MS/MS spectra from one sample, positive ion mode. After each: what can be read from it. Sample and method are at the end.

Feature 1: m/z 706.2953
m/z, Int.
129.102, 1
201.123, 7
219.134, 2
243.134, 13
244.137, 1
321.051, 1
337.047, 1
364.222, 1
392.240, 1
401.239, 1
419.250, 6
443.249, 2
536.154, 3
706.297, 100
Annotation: Unknown. Elutes at 2.9 min.

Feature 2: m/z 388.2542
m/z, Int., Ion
129.102, 3, 
132.102, 2, 
133.086, 100, C6H13O3+ from *CCOCCOCCO
134.089, 3, 
177.112, 28, C8H17O4+ from *CCOCCOCCOCCO
189.160, 2, 
201.123, 7, 
221.138, 4, 
239.149, 2, 
283.175, 5, C12H27O7+ from *OCCOCCOCCOCCOCCOCCO
327.202, 4, C14H31O8+ from *OCCOCCOCCOCCOCCOCCOCCO
371.228, 21, C16H35O9+
372.231, 3, 
Annotation: [M+NH4]+ of C16H34O9: Octaethylene glycol, OCCOCCOCCOCCOCCOCCOCCOCCO. Elutes at 2.2 min.
Structure candidates for C16H34O9 [M+NH4]+, most likely first: 0.91 Octaethylene glycol, OCCOCCOCCOCCOCCOCCOCCOCCO | 0.09 none of these

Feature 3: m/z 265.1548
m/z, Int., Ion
101.023, 5, 
120.081, 91, C8H10N+
131.049, 4, C9H7O+
162.128, 5, C11H16N+
166.086, 100, C9H12NO2+
167.090, 4, 
188.107, 6, C12H14NO+
202.086, 27, 
219.149, 5, C13H19N2O+
220.097, 7, C12H14NO3+
230.081, 5, 
247.144, 9, C14H19N2O2+
248.092, 6, 
265.155, 11, C14H21N2O3+ (precursor)
Annotation: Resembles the [M+H]+ spectrum of Glycyl-L-phenylalanine (NCC(=O)NC(Cc1ccccc1)C(=O)O, m/z 223.1077); the precursor differs by +C3H6. Formula C14H20N2O3, [M+H]+. Treat the relationship as a lead only. Elutes at 2.7 min.

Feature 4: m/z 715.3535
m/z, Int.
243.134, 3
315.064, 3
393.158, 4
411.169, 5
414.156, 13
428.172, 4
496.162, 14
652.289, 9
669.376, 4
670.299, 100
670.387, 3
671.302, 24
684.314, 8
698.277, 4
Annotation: No annotation. Elutes at 2.9 min.

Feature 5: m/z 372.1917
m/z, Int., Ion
120.081, 3, 
128.071, 23, C6H10NO2+
132.081, 26, C9H10N+
201.139, 100, C13H17N2+
202.142, 7, 
213.124, 2, 
229.134, 52, C14H17N2O+
230.137, 4, 
257.129, 55, C15H17N2O2+
258.132, 5, 
275.139, 28, C15H19N2O3+
276.143, 3, 
309.145, 2, 
372.192, 7, C20H26N3O4+ (precursor)
Annotation: Likely formula C20H25N3O4 ([M+H]+, ion C20H26N3O4+). Elutes at 2.8 min.

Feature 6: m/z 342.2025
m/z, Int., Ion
118.086, 100, C5H12NO2+
119.090, 3, 
129.066, 15, C5H9N2O2+
169.134, 2, 
183.149, 6, C10H19N2O+
197.128, 91, C10H17N2O2+
198.132, 6, 
225.123, 6, C11H17N2O3+
Annotation: Tentative composition C16H28N3O5+. Elutes at 2.7 min.

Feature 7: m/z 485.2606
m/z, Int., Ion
129.066, 2, 
132.102, 30, C6H14NO2+
141.066, 2, 
197.129, 66, C10H17N2O2+
198.132, 4, 
225.124, 11, C11H17N2O3+
243.134, 100, C11H19N2O4+
244.138, 7, 
Annotation: Ion formula C22H37N4O8+; adduct and structure open. Elutes at 2.1 min.

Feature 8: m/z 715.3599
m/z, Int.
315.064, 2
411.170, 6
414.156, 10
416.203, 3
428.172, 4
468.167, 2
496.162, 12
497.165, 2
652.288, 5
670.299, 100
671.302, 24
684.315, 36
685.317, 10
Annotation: Not annotated. Elutes at 2.8 min.

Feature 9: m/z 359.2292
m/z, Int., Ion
116.071, 11, C5H10NO2+
118.086, 100, C5H12NO2+
119.090, 3, 
120.081, 3, 
129.066, 4, C5H9N2O2+
197.129, 49, C10H17N2O2+
198.132, 3, 
200.092, 9, C9H14NO4+
201.123, 4, C9H17N2O3+
217.134, 39, C13H17N2O+
225.124, 12, C11H17N2O3+
228.087, 4, C10H14NO5+
245.129, 15, C14H17N2O2+
263.139, 6, C14H19N2O3+
Annotation: Ion formula C16H31N4O5+; adduct and structure open. Elutes at 2.7 min.

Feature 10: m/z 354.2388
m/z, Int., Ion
167.154, 100, C10H19N2+
168.158, 6, 
195.149, 79, C11H19N2O+
196.153, 6, 
221.165, 7, C13H21N2O+
223.144, 77, C12H19N2O2+
224.148, 7, 
247.144, 9, 
257.186, 23, C13H25N2O3+
258.190, 2, 
265.155, 3, 
354.239, 16, C18H32N3O4+ (precursor)
Annotation: Likely formula C18H31N3O4 ([M+H]+, ion C18H32N3O4+). Class: Carboxylic acids and derivatives. Elutes at 2.7 min.

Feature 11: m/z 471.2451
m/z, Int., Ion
102.055, 8, C4H8NO2+
130.050, 16, C5H8NO3+
148.060, 100, C5H10NO4+
149.064, 3, 
175.119, 3, 
197.128, 15, C10H17N2O2+
225.123, 7, C11H17N2O3+
229.118, 6, C10H17N2O4+
247.129, 67, C10H19N2O5+
248.132, 5, 
261.145, 5, C11H21N2O5+
296.197, 12, C15H26N3O3+
324.192, 9, C16H26N3O4+
427.302, 6, 
Annotation: Likely formula C21H34N4O8 ([M+H]+, ion C21H35N4O8+). Elutes at 2.4 min.

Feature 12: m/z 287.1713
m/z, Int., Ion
112.087, 8, C5H10N3+
116.071, 4, C5H10NO2+
132.102, 3, C6H14NO2+
156.077, 5, C6H10N3O2+
174.087, 14, C6H12N3O3+
175.119, 3, C6H15N4O2+
181.133, 2, C10H17N2O+
184.133, 3, C10H18NO2+
198.076, 3, C9H12NO4+
199.135, 2, 
227.139, 17, C11H19N2O3+
228.123, 9, C11H18NO4+
269.088, 4, 
287.172, 100, C12H23N4O4+ (precursor)
Annotation: Likely formula C12H22N4O4 ([M+H]+, ion C12H23N4O4+). Elutes at 2.1 min.

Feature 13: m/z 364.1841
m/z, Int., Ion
116.071, 1, 
134.027, 1, 
140.068, 16, C5H11NNaO2+
152.032, 1, 
152.057, 1, 
219.111, 7, C10H16N2NaO2+
230.027, 2, 
247.105, 20, C11H16N2NaO3+
248.109, 1, 
261.999, 2, 
265.116, 36, C11H18N2NaO4+
266.120, 3, 
301.158, 2, 
364.185, 100, C16H27N3NaO5+ (precursor)
Annotation: Likely formula C16H27N3O5 ([M+Na]+, ion C16H27N3NaO5+). Elutes at 2.7 min.

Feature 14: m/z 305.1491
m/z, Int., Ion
112.076, 100, C6H10NO+
113.079, 5, 
146.096, 2, 
208.097, 18, C11H14NO3+
259.144, 11, C15H19N2O2+
263.139, 3, 
287.139, 4, C16H19N2O3+
305.149, 44, C16H21N2O4+ (precursor)
Annotation: Likely formula C16H20N2O4 ([M+H]+, ion C16H21N2O4+). Elutes at 2.1 min.
Structure candidates for C16H20N2O4 [M+H]+, most likely first: 0.23 CC(=O)N1CCCC1C(=O)NC(Cc1ccccc1)C(=O)O | 0.04 CC(=O)NC(Cc1ccccc1)C(=O)N1CCCC1C(=O)O | 0.73 none of these

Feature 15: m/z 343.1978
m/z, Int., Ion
128.107, 8, C7H14NO+
178.123, 7, C11H16NO+
204.102, 6, C12H14NO2+
221.129, 17, C12H17N2O2+
222.113, 12, C12H16NO3+
228.171, 7, C11H22N3O2+
231.145, 8, C9H19N4O3+
237.160, 8, C13H21N2O2+
254.150, 14, C12H20N3O3+
263.139, 7, C14H19N2O3+
272.161, 10, C12H22N3O4+
299.160, 9, C14H23N2O5+
325.187, 12, C15H25N4O4+
343.198, 100, C15H27N4O5+ (precursor)
Annotation: Tentative composition C15H27N4O5+. Elutes at 2.1 min.

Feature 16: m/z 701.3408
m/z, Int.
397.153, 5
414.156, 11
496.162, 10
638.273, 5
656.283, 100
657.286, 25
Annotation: No confident match or formula. Elutes at 2.2 min.

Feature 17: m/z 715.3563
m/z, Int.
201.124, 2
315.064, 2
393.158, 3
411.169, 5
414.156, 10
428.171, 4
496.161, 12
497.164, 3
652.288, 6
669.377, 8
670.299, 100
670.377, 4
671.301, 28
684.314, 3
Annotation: No annotation. Elutes at 2.9 min.

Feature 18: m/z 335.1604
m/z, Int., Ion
107.049, 4, C7H7O+
112.076, 11, C6H10NO+
142.086, 100, C7H12NO2+
143.090, 4, 
152.071, 49, C8H10NO2+
192.102, 4, 
229.155, 16, 
238.108, 28, C12H16NO4+
263.139, 9, C14H19N2O3+
289.155, 4, 
305.150, 12, C16H21N2O4+
317.150, 40, C17H21N2O4+
318.154, 5, 
335.160, 86, C17H23N2O5+ (precursor)
Annotation: Likely formula C17H22N2O5 ([M+H]+, ion C17H23N2O5+). Elutes at 2.1 min.

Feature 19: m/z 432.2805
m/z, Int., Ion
131.070, 4, 
133.086, 100, C6H13O3+ from *CCOCCOCCO
134.089, 4, 
177.112, 29, C8H17O4+ from *CCOCCOCCOCCO
221.138, 4, C10H21O5+ from *CCOCCOCCOCCOCCO
267.134, 2, 
283.175, 2, 
285.145, 2, 
327.202, 3, 
371.228, 3, 
415.254, 12, C18H39O10+
Annotation: [M+NH4]+ of C18H38O10: Nonaethylene glycol, OCCOCCOCCOCCOCCOCCOCCOCCOCCO. Elutes at 2.4 min.
Structure candidates for C18H38O10 [M+NH4]+, most likely first: 0.91 Nonaethylene glycol, OCCOCCOCCOCCOCCOCCOCCOCCOCCO | 0.09 none of these

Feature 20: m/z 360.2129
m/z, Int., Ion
132.102, 18, C6H14NO2+
155.118, 3, 
183.113, 8, C9H15N2O2+
184.097, 3, 
201.123, 100, C9H17N2O3+
202.127, 7, 
211.108, 2, 
217.134, 9, C13H17N2O+
229.119, 12, C10H17N2O4+
245.129, 3, 
255.113, 2, 
273.124, 6, 
283.108, 3, 
301.119, 4, 
Annotation: Likely formula C16H29N3O6 ([M+H]+, ion C16H30N3O6+). Elutes at 2.8 min.

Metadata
Sample origin: Chryseobacterium sp. OV705
Instrument: Q Exactive
Sample: medium: R2A; material: culture supernatant; extract: methanol-water (1:1); method: C18 reverse phase, positive mode, Q Exactive; strain: Chryseobacterium sp. OV705
Data set: Populus trees 153 microbial isolates
